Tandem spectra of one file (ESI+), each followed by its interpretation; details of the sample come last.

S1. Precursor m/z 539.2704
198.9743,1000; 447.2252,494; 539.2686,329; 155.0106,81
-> No confident match or formula. Observed at 407 s.

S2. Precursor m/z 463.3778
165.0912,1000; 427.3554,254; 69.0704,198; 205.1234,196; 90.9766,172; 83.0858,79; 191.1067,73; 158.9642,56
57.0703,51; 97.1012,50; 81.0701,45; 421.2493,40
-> Likely formula C29H50O4 ([M+H]+, ion C29H51O4+). Observed at 481 s.
Candidates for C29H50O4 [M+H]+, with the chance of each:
  Cc1c(C)c2c(c(C)c1O)CCC(C)(CCCC(C)CCCC(C)(O)CCCC(C)(C)O)O2: 0.45
  Cc1c(C)c2c(c(C)c1O)CCC(C)(CCCC(C)CC(O)CC(C)CCCC(C)(C)O)O2: 0.07
  CC1=C(C)C(=O)C(CCC(C)(O)CCCC(C)CCCC(C)CCCC(C)CO)=C(C)C1=O: 0.04
  something else: 0.44

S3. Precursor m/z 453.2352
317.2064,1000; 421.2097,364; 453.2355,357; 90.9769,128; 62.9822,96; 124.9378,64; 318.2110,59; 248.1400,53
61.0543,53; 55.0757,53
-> Unassigned. Observed at 448 s.

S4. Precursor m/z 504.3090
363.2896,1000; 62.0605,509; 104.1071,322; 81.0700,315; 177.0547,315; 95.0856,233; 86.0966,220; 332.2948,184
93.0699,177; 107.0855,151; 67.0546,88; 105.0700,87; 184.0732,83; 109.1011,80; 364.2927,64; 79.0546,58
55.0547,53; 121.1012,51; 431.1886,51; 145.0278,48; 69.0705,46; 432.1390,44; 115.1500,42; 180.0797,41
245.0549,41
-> Fragment formulas: 363.2896 C23H39O3+, 104.1071 C5H14NO+, 62.0605 C2H8NO+. The ion is C25H47NO7P+. Observed at 373 s.

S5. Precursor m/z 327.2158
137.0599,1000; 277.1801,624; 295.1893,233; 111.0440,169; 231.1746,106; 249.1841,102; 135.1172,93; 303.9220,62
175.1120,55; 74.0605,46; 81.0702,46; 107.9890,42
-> Peaks explained: 277.1801 C17H25O3+, 137.0599 C8H9O2+. Likely formula C18H30O5 ([M+H]+, ion C18H31O5+). Observed at 348 s.
Candidates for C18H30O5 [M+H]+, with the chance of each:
  11-(2-methoxy-3,4-dimethyl-5-oxofuran-2-yl)undecanoic acid, COC1(CCCCCCCCCCC(=O)O)OC(=O)C(C)=C1C: 0.41
  COC(=O)CCCCCCCCCCC1(O)OC(=O)C(C)=C1C: 0.11
  something else: 0.48

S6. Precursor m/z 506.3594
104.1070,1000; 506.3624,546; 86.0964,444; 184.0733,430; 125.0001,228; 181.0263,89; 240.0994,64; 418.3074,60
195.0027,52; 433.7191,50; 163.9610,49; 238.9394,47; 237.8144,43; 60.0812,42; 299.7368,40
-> Likely formula C26H52NO6P ([M+H]+, ion C26H53NO6P+). Observed at 395 s.

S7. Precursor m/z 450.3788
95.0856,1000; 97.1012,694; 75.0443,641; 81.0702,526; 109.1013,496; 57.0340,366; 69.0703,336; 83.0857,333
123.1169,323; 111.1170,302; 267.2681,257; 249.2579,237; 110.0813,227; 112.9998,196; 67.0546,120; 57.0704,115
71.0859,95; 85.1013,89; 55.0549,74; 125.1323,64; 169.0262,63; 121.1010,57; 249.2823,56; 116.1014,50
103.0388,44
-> Assigned ions: 97.1012 C7H13+, 95.0856 C7H11+, 75.0443 C3H7O2+. Likely formula C24H48O6 ([M+NH4]+, ion C24H52NO6+). Observed at 419 s.

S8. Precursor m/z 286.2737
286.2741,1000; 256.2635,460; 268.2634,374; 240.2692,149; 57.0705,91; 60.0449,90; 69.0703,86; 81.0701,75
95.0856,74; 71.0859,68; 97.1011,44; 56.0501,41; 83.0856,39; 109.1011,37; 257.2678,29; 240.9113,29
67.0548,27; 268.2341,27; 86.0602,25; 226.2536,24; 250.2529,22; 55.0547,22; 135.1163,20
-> The ion is C17H36NO2+. Class: Organooxygen compounds. Observed at 353 s.

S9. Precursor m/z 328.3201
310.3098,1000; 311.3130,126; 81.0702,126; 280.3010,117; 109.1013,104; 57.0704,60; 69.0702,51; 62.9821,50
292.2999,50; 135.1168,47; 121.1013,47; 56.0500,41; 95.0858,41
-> Assigned ions: 310.3098 C20H40NO+, 280.3010 C19H38N+, 109.1013 C8H13+, 81.0702 C6H9+, 69.0702 C5H9+, 57.0704 C4H9+. Likely formula C20H41NO2 ([M+H]+, ion C20H42NO2+). Observed at 391 s.

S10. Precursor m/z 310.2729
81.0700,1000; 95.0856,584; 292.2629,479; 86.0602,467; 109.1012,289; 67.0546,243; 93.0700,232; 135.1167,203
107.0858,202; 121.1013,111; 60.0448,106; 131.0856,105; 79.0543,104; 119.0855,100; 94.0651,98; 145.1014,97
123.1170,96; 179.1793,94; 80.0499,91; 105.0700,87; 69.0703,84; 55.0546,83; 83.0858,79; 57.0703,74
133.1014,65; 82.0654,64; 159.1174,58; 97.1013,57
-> The ion is C19H36NO2+. Observed at 337 s.

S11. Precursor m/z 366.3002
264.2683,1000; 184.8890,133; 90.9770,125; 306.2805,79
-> The ion is C22H40NO3+. Observed at 442 s.

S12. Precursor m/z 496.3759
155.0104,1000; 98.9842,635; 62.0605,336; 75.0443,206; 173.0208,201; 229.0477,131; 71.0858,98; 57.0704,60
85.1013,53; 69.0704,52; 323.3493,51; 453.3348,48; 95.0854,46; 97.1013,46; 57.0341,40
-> Lipid LPE O-20:0 (C25H54NO6P, [M+H]+); chains and positions are not fixed. Observed at 458 s.

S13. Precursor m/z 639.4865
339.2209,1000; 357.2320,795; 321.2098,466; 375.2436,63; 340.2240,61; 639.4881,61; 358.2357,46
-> Unassigned. Observed at 416 s.

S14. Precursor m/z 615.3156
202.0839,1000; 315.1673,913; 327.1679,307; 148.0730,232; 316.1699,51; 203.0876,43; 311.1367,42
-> Peaks explained: 311.1367 C16H20N2NaO3+, 202.0839 C10H13NNaO2+, 148.0730 C7H11NNaO+. Likely formula C33H44N4O6 ([M+Na]+, ion C33H44N4NaO6+). Observed at 394 s.
Candidates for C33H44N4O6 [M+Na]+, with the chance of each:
  C=CC1=C(C)C(Cc2[nH]c(CC3=C(CCC(=O)O)C(C)C(=CC4NC(=O)C(C)C4CC)N3)c(CCC(=O)O)c2C)NC1=O: 0.14
  something else: 0.86

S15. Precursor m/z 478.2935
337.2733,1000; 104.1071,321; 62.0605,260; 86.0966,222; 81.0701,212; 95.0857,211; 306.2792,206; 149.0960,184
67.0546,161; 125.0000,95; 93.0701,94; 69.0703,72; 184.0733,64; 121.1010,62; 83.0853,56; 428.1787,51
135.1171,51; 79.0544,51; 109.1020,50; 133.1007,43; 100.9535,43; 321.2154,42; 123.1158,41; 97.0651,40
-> The ion is C23H45NO7P+. Observed at 359 s.

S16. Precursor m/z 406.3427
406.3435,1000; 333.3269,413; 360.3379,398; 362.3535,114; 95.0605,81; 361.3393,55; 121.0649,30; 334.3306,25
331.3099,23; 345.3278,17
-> Likely formula C24H43N3O2 ([M+H]+, ion C24H44N3O2+). Class: Carboxylic acids and derivatives. Observed at 351 s.

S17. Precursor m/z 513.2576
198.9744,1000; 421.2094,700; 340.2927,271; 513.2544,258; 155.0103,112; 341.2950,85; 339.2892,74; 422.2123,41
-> Not annotated. Observed at 398 s.

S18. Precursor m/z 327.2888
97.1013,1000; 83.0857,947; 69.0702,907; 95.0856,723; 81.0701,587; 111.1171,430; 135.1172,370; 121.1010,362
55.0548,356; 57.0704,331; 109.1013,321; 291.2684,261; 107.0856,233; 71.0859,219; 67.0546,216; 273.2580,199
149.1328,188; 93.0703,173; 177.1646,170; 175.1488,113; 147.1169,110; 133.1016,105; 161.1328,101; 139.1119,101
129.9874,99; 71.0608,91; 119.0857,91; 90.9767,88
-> Level 3: related to FA 18:1, with +C2H4O (+44.0262 Da). (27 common, 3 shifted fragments) Formula C20H38O3, [M+H]+. Treat the relationship as a lead only. Observed at 424 s.

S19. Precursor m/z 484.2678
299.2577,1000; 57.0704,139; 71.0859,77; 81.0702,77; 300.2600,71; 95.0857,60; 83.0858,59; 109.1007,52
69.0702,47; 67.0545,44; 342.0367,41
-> Peaks explained: 299.2577 C18H35O3+, 57.0704 C4H9+. The ion is C21H43NO9P+. Observed at 338 s.

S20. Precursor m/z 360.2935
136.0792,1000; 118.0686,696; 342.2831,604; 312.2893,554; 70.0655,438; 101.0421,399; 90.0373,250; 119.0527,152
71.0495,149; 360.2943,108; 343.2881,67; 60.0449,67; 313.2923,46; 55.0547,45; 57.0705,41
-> Likely formula C20H41NO2S ([M+H]+, ion C20H42NO2S+). Observed at 445 s.

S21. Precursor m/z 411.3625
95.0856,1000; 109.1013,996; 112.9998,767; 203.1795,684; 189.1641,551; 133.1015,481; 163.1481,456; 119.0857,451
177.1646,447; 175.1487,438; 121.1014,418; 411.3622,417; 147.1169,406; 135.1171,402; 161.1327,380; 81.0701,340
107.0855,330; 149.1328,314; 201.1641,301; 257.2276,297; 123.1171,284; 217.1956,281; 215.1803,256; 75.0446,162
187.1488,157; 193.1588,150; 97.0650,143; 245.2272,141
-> Main product ions: 203.1795 C15H23+, 189.1641 C14H21+, 109.1013 C8H13+, 95.0856 C7H11+. The ion is C29H47O+. Observed at 470 s.

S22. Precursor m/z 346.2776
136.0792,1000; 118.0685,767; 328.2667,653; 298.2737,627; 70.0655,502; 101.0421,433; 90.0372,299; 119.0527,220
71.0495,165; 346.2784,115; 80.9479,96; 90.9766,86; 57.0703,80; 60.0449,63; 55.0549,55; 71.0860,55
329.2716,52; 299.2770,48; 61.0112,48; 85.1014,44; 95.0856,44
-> Likely formula C19H39NO2S ([M+H]+, ion C19H40NO2S+). Observed at 423 s.
